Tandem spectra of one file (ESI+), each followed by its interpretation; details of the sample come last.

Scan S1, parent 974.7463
    264.2676|8 C18H34N+
    614.6213|8 C42H80NO+
    632.6320|53 C42H82NO2+
    650.6447|10 C42H84NO3+
    914.5881|1
    914.6344|1
    956.7340|66 C54H102NO12+
    974.7460|100 precursor
-> C54H104NO13+; most likely C54H103NO13 as [M+H]+. No structure assigned. Class: Sphingolipids. Confidence 1.00. Eluted at 485 s.

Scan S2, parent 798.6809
    184.0721|8
    250.2524|7 C17H32N+
    264.2687|12 C18H34N+
    391.2857|2
    600.6074|11 C41H78NO+
    602.6243|2
    618.6174|45 C41H80NO2+
    636.6301|6 C41H82NO3+
    780.6702|100 C47H90NO7+
-> Ion formula C47H92NO8+; adduct and structure open. Class: Sphingolipids. Confidence 1.00. Eluted at 487 s.

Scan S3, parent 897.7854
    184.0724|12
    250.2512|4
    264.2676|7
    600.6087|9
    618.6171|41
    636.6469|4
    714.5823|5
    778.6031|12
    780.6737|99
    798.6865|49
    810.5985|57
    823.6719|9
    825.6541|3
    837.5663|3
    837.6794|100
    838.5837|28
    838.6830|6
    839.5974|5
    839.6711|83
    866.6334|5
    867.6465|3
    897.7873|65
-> Unknown. Eluted at 488 s.

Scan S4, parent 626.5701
    313.2737|4
    325.2745|5 C20H37O3+
    327.2898|39 C20H39O3+
    339.2902|37 C21H39O3+
    341.3069|6 C21H41O3+
    353.3033|4
    591.5322|100 C38H71O4+
    609.5440|9 C38H73O5+
    626.5712|58 precursor
-> Level 3: DG 17:0_18:1 | C38H72O5 | [M+NH4]+. Double-bond positions are not determined. Eluted at 489 s.

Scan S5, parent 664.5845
    252.2691|2
    264.2685|9 C18H34N+
    282.2767|1
    289.2538|2
    337.2730|6 C21H37O3+
    339.2896|40 C21H39O3+
    341.3035|9 C21H41O3+
    363.2879|7 C23H39O3+
    365.3045|11 C23H41O3+
    367.3214|7 C23H43O3+
    377.2545|2
    496.2737|3
    552.3323|2
    565.5674|10
    608.3982|4
    616.6036|3
    628.6072|10
    629.5448|73
    646.6115|38
    647.5546|16
    664.5858|100 precursor
-> Level 3: DG 38:3 | C41H74O5 | [M+NH4]+. Only the total of carbons and double bonds is known. Eluted at 490 s.

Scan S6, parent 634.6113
    250.2523|5 C17H32N+
    262.2519|37 C18H32N+
    264.2672|3
    280.2622|5 C18H34NO+
    586.5905|2
    598.5891|9 C41H76NO+
    616.6005|100 C41H78NO2+
    634.6129|32 precursor
-> C41H80NO3+; most likely C41H79NO3 as [M+H]+. No structure assigned. Confidence 0.99. Eluted at 494 s.

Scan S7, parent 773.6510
    184.0726|10 C5H15NO4P+
    264.2662|3
    392.3877|2
    614.6216|14 C42H80NO+
    632.6322|53 C42H82NO2+
    712.6006|2 C42H83NO5P+
    755.6394|7 C44H88N2O5P+
    773.6478|100 precursor
-> Ion formula C44H90N2O6P+; adduct and structure open. Confidence 1.00. Eluted at 495 s.

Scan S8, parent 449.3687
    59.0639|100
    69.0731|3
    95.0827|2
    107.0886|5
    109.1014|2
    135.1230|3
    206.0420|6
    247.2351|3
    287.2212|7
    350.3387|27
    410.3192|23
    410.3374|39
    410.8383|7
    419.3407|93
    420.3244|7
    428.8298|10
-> Not annotated. Eluted at 496 s.

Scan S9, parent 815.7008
    86.0977|1
    124.9998|3 C2H6O4P+
    184.0725|36 C5H15NO4P+
    797.6880|10 C47H94N2O5P+
    813.0928|4
    815.6949|100 precursor
-> [M+H]+ of SM 42:1;O2, C47H95N2O6P (rule-based lipid annotation). Sum composition; the individual chains are not resolved. Eluted at 497 s.

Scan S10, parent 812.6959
    184.0723|4
    264.2680|19 C18H34N+
    282.2784|2
    602.6218|2
    614.6222|14 C42H80NO+
    616.6354|3
    632.6324|49 C42H82NO2+
    650.6431|7 C42H84NO3+
    794.6844|100 C48H92NO7+
    812.6893|46 precursor
-> Ion formula C48H94NO8+; adduct and structure open. Confidence 1.00. Eluted at 499 s.

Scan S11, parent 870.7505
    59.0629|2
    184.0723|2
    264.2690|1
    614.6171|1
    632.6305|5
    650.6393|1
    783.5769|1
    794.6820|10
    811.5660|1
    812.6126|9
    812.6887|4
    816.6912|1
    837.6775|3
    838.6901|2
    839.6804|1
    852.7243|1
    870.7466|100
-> Not annotated. Eluted at 500 s.

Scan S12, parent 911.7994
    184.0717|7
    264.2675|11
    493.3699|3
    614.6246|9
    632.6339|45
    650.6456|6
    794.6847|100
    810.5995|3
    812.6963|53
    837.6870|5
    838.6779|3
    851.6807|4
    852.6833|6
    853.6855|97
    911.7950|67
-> No confident match or formula. Eluted at 501 s.

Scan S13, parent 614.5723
    100.1124|5
    313.2726|9 C19H37O3+
    327.2897|4
    341.3056|8 C21H41O3+
    579.5336|100 C37H71O4+
    597.5448|3
    614.5709|14 precursor
-> Tentative composition C37H76NO5+. Eluted at 502 s.

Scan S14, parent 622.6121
    252.2684|8 C17H34N+
    264.2681|53 C18H34N+
    282.2789|12 C18H36NO+
    340.3580|2
    574.5920|5 C39H76NO+
    586.5910|18 C40H76NO+
    604.6005|100 C40H78NO2+
    622.6116|28 precursor
-> ceramide; Cer 18:1;O2/22:0; C40H79NO3; [M+H]+. Eluted at 502 s.

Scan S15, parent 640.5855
    339.2893|38 C21H39O3+
    341.3054|39 C21H41O3+
    605.5494|100 C39H73O4+
    623.5605|6 C39H75O5+
    640.5880|36 precursor
-> C39H78NO5+; most likely C39H74O5 as [M+NH4]+. No structure assigned. Confidence 1.00. Eluted at 504 s.

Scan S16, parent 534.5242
    252.2636|3
    264.2669|40 C18H34N+
    270.2756|1
    282.2783|5 C18H36NO+
    294.2818|3
    331.2160|1
    504.5144|2 C34H66NO+
    516.5114|16 C35H66NO+
    517.4155|4
    534.5233|100 precursor
-> Cer 18:1;O2/17:0, C35H69NO3, [M+H-H2O]+; ceramide by its class-specific fragments. Eluted at 506 s.

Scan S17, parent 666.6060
    313.2713|3
    339.2899|30 C21H39O3+
    341.3040|5 C21H41O3+
    365.3013|6
    367.3213|31 C23H43O3+
    369.3474|5
    607.5591|3
    630.6259|5
    631.5629|100 C41H75O4+
    648.6350|13
    649.5734|10 C41H77O5+
    649.6728|2
-> Lipid: DG 18:1_20:1 (C41H76O5, [M+NH4]+). Eluted at 507 s.

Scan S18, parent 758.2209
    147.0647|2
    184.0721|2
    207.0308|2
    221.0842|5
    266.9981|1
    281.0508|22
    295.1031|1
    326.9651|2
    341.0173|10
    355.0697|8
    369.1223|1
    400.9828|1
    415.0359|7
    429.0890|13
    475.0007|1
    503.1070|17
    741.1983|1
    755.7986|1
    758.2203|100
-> No confident match or formula. Eluted at 508 s.

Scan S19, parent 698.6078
    147.1171|2
    161.1339|2
    203.1778|2
    243.2122|3
    277.2180|3
    295.2292|8
    367.3355|2
    369.3517|85 C27H45+
    583.5477|2
    662.6350|4
    663.5683|11 C45H75O3+
    680.6603|4
    698.6038|100 precursor
-> C45H80NO4+; most likely C45H76O4 as [M+NH4]+. No structure assigned. Class: Steroids and steroid derivatives. Confidence 0.97. Eluted at 509 s.

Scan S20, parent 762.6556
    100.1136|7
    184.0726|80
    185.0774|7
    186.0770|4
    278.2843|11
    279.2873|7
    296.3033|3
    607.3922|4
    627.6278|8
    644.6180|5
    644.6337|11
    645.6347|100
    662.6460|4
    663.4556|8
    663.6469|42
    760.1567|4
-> Unassigned. Eluted at 510 s.

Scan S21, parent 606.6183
    266.2823|16
    284.2934|3 C18H38NO+
    340.3575|7 C22H46NO+
    588.6078|22 C40H78NO+
    606.6172|100 precursor
-> Ion formula C40H80NO2+; adduct and structure open. Confidence 1.00. Eluted at 512 s.
Structure candidates for C40H79NO2 [M+H]+, most likely first: N-[(E,2S,3R)-3-hydroxyoctadec-4-en-2-yl]docosanamide, CCCCCCCCCCCCCC=CC(O)C(C)NC(=O)CCCCCCCCCCCCCCCCCCCCC 43% | CCCCCCCCCCCCCC=CC(O)CCNC(=O)CCCCCCCCCCCCCCCCCCCCC (in silico) 3% | CCCCCCCCCCCCCC=CCC(CO)NC(=O)CCCCCCCCCCCCCCCCCCCCC (in silico) 3% | something else 51%

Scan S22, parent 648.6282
    250.2521|4
    262.2522|38 C18H32N+
    264.2679|3
    280.2624|6 C18H34NO+
    600.6063|3
    612.6043|13 C42H78NO+
    630.6163|100 C42H80NO2+
    648.6244|44 precursor
-> Ion formula C42H82NO3+; adduct and structure open. Class: Sphingolipids. Confidence 1.00. Eluted at 512 s.

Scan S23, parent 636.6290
    252.2683|4 C17H34N+
    264.2684|43 C18H34N+
    282.2787|8 C18H36NO+
    588.6071|3
    600.6062|13 C41H78NO+
    618.6162|100 C41H80NO2+
    636.6275|26 precursor
-> [M+H]+ of Cer 18:1;O2/23:0, C41H81NO3 (rule-based lipid annotation). Double-bond positions are not determined. Eluted at 514 s.

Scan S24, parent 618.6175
    250.2526|8 C17H32N+
    252.2680|4 C17H34N+
    264.2683|39 C18H34N+
    268.2630|1
    282.2787|7 C18H36NO+
    354.3733|2
    588.6044|3 C40H78NO+
    600.6061|12 C41H78NO+
    618.6169|100 precursor
-> Ion formula C41H80NO2+; adduct and structure open. Confidence 1.00. Eluted at 517 s.

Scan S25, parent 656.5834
    183.1736|3
    383.3140|11 C23H43O4+
    411.3463|21 C25H47O4+
    439.3780|100 C27H51O4+
    467.4091|24 C29H55O4+
    495.4420|8 C31H59O4+
    656.5825|94 precursor
-> [M+NH4]+ of TG 36:0, C39H74O6 (rule-based lipid annotation). Sum composition; the individual chains are not resolved. Eluted at 517 s.

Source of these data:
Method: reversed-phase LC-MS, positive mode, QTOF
Run type: pooled QC
Study: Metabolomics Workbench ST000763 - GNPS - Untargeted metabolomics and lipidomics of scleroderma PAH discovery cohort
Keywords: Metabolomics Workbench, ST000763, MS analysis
